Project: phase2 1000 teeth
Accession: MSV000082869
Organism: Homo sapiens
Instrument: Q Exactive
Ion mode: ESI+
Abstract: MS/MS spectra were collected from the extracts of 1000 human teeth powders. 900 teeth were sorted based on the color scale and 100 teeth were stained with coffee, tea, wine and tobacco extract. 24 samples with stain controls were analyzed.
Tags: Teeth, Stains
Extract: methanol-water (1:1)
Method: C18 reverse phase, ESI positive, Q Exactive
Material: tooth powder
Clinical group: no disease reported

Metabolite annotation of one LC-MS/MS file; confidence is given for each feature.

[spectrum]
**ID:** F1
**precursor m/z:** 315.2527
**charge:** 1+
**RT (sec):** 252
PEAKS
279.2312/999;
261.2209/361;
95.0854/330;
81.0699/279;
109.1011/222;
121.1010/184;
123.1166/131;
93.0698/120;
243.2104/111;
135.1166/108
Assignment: Ion C18H35O4+, likely [M+H]+ of C18H34O4; structure open.
Assigned peaks: 279.2312: C18H31O2+ loss of 2 H2O | 261.2209: C18H29O+ loss of 3 H2O | 243.2104: C18H27+ loss of H8O4 | 135.1166: C10H15+ loss of C8H20O4 | 123.1166: C9H15+ loss of C9H20O4 | 121.1010: C9H13+ loss of C9H22O4 | 109.1011: C8H13+ | 95.0854: C7H11+ | 93.0698: C7H9+ | 81.0699: C6H9+
Structure candidates for C18H34O4 [M+H]+, most likely first: 18-hydroxy-(9,10)-epoxy-octadecanoate, O=C(O)CCCCCCCC1OC1CCCCCCCCO (10%) | none of these (90%)

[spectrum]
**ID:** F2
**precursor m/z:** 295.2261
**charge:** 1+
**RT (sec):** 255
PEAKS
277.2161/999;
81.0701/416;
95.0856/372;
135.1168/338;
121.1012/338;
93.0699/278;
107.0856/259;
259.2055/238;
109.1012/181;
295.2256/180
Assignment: Composition C18H31O3+; not identified further.
Assigned peaks: 295.2256: precursor | 277.2161: C18H29O2+ loss of H2O | 259.2055: C18H27O+ loss of 2 H2O | 135.1168: C10H15+ loss of C8H16O3 | 121.1012: C9H13+ loss of C9H18O3 | 109.1012: C8H13+ loss of C10H18O3 | 107.0856: C8H11+ loss of C10H20O3 | 95.0856: C7H11+ | 93.0699: C7H9+ | 81.0701: C6H9+

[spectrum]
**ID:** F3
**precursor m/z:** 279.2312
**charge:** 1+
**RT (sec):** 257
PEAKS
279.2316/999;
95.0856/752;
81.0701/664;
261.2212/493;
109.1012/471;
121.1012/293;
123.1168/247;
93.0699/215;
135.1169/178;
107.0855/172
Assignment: Composition C18H31O2+; not identified further. Likely class: Fatty Acyls.
Assigned peaks: 279.2316: precursor | 261.2212: C18H29O+ loss of H2O | 135.1169: C10H15+ loss of C8H16O2 | 123.1168: C9H15+ loss of C9H16O2 | 121.1012: C9H13+ loss of C9H18O2 | 109.1012: C8H13+ loss of C10H18O2 | 107.0855: C8H11+ loss of C10H20O2 | 95.0856: C7H11+ loss of C11H20O2 | 93.0699: C7H9+ loss of C11H22O2 | 81.0701: C6H9+ loss of C12H22O2

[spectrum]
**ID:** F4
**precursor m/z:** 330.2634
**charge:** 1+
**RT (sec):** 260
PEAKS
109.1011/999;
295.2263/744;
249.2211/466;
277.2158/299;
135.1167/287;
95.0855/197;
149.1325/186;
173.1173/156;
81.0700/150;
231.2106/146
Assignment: Ion C18H36NO4+, likely [M+NH4]+ of C18H32O4; structure open.
Assigned peaks: 295.2263: C18H31O3+ loss of H2O + NH3 | 277.2158: C18H29O2+ loss of 2 H2O + NH3 | 249.2211: C17H29O+ loss of CH7NO3 | 231.2106: C17H27+ loss of CH9NO4 | 173.1173: C9H17O3+ loss of C9H19NO | 149.1325: C11H17+ loss of C7H19NO4 | 135.1167: C10H15+ loss of C8H21NO4 | 109.1011: C8H13+ | 95.0855: C7H11+ | 81.0700: C6H9+

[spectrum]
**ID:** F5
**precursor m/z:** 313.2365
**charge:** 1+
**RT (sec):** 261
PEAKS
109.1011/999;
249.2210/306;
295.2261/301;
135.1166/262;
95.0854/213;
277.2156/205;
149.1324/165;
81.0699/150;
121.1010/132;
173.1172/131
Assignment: Ion C18H33O4+, likely [M+H]+ of C18H32O4; structure open.
Assigned peaks: 295.2261: C18H31O3+ loss of H2O | 277.2156: C18H29O2+ loss of 2 H2O | 249.2210: C17H29O+ loss of CH2O2 + H2O | 173.1172: C9H17O3+ loss of C9H16O | 149.1324: C11H17+ loss of C7H16O4 | 135.1166: C10H15+ loss of C8H18O4 | 121.1010: C9H13+ loss of C9H20O4 | 109.1011: C8H13+ | 95.0854: C7H11+ | 81.0699: C6H9+

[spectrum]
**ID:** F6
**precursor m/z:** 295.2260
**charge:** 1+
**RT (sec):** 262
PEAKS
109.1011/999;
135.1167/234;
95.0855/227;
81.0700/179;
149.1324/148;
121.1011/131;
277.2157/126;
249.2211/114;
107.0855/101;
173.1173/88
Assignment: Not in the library, but it fragments like Imbricatolic Acid (C=C1CCC2C(C)(C(=O)O)CCCC2(C)C1CCC(C)CCO) offset by -28.0313 = -C2H4. (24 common, 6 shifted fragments) That gives C18H30O3 ([M+H]+). The link is tentative. May be an in-source fragment of F4.
Assigned peaks: 277.2157: C18H29O2+ loss of H2O | 249.2211: C17H29O+ loss of CH2O2 | 149.1324: C11H17+ loss of C7H14O3 | 135.1167: C10H15+ loss of C8H16O3 | 121.1011: C9H13+ loss of C9H18O3 | 109.1011: C8H13+ loss of C10H18O3 | 107.0855: C8H11+ loss of C10H20O3 | 95.0855: C7H11+ | 81.0700: C6H9+

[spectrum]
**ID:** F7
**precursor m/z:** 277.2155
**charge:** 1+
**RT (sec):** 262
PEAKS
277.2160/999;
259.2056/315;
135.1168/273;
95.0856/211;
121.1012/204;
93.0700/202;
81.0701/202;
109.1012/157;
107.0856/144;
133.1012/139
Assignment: Composition C18H29O2+; not identified further. Likely class: Fatty Acyls.
Assigned peaks: 277.2160: precursor | 259.2056: C18H27O+ loss of H2O | 135.1168: C10H15+ loss of C8H14O2 | 133.1012: C10H13+ loss of C8H16O2 | 121.1012: C9H13+ loss of C9H16O2 | 109.1012: C8H13+ loss of C10H16O2 | 107.0856: C8H11+ loss of C10H18O2 | 95.0856: C7H11+ loss of C11H18O2 | 93.0700: C7H9+ loss of C11H20O2 | 81.0701: C6H9+ loss of C12H20O2

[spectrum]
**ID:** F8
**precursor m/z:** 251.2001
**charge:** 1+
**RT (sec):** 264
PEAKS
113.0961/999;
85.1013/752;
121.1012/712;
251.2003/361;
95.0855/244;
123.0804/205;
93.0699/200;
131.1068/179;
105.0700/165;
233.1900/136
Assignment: Composition C16H27O2+; not identified further.
Assigned peaks: 251.2003: precursor | 233.1900: C16H25O+ loss of H2O | 131.1068: C7H15O2+ loss of C9H12 | 123.0804: C8H11O+ loss of C8H16O | 121.1012: C9H13+ loss of C7H14O2 | 113.0961: C7H13O+ loss of C9H14O | 105.0700: C8H9+ loss of C8H18O2 | 95.0855: C7H11+ loss of C9H16O2 | 93.0699: C7H9+ loss of C9H18O2 | 85.1013: C6H13+ loss of C10H14O2

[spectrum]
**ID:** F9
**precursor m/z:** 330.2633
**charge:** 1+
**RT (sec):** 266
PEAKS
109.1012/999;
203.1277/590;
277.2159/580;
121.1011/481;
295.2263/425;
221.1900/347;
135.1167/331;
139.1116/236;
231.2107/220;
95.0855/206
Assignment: Composition C18H36NO4+; not identified further.
Assigned peaks: 295.2263: C18H31O3+ loss of H2O + NH3 | 277.2159: C18H29O2+ loss of 2 H2O + NH3 | 231.2107: C17H27+ loss of CH9NO4 | 221.1900: C15H25O+ loss of C3H11NO3 | 203.1277: C10H19O4+ loss of C8H17N | 139.1116: C9H15O+ loss of C9H21NO3 | 135.1167: C10H15+ loss of C8H21NO4 | 121.1011: C9H13+ | 109.1012: C8H13+ | 95.0855: C7H11+

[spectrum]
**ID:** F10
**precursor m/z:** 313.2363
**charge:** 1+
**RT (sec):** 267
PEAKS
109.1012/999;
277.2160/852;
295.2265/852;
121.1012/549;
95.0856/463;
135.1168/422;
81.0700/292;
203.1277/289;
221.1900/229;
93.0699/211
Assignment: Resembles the [M+H-H2O]+ spectrum of FA 18:2;O3 (m/z 311.2217); the precursor differs by +H2. 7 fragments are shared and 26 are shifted. Ion formula C18H33O4+. The link is tentative.
Assigned peaks: 295.2265: C18H31O3+ loss of H2O | 277.2160: C18H29O2+ loss of 2 H2O | 135.1168: C10H15+ loss of C8H18O4 | 121.1012: C9H13+ loss of C9H20O4 | 109.1012: C8H13+ | 95.0856: C7H11+ | 93.0699: C7H9+ | 81.0700: C6H9+

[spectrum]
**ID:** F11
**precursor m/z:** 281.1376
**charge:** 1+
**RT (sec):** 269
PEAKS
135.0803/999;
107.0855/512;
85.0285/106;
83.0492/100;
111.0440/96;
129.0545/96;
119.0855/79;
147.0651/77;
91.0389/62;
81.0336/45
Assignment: Composition C15H21O5+; not identified further.
Assigned peaks: 147.0651: C6H11O4+ loss of C9H10O | 135.0803: C9H11O+ loss of C6H10O4 | 129.0545: C6H9O3+ loss of C9H12O2 | 119.0855: C9H11+ loss of C6H10O5 | 111.0440: C6H7O2+ loss of C9H14O3 | 107.0855: C8H11+ loss of C7H10O5 | 91.0389: C3H7O3+ loss of C12H14O2 | 85.0285: C4H5O2+ loss of C11H16O3 | 83.0492: C5H7O+ loss of C10H14O4 | 81.0336: C5H5O+
Structure candidates for C15H22O6 [M+H-H2O]+, most likely first: Cc1ccc(C2OC(CO)C(O)C(C(O)CO)O2)cc1C (9%) | Cc1ccc(C2OCC(O)C(C(O)C(O)CO)O2)c(C)c1 (5%) | none of these (86%)

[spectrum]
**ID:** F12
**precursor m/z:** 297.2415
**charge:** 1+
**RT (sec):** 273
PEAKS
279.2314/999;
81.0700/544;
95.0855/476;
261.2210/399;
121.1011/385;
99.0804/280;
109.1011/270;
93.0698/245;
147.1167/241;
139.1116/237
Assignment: Composition C18H33O3+; not identified further.
Assigned peaks: 279.2314: C18H31O2+ loss of H2O | 261.2210: C18H29O+ loss of 2 H2O | 147.1167: C11H15+ loss of C7H18O3 | 139.1116: C9H15O+ loss of C9H18O2 | 121.1011: C9H13+ loss of C9H20O3 | 109.1011: C8H13+ loss of C10H20O3 | 99.0804: C6H11O+ loss of C12H22O2 | 95.0855: C7H11+ | 93.0698: C7H9+ | 81.0700: C6H9+
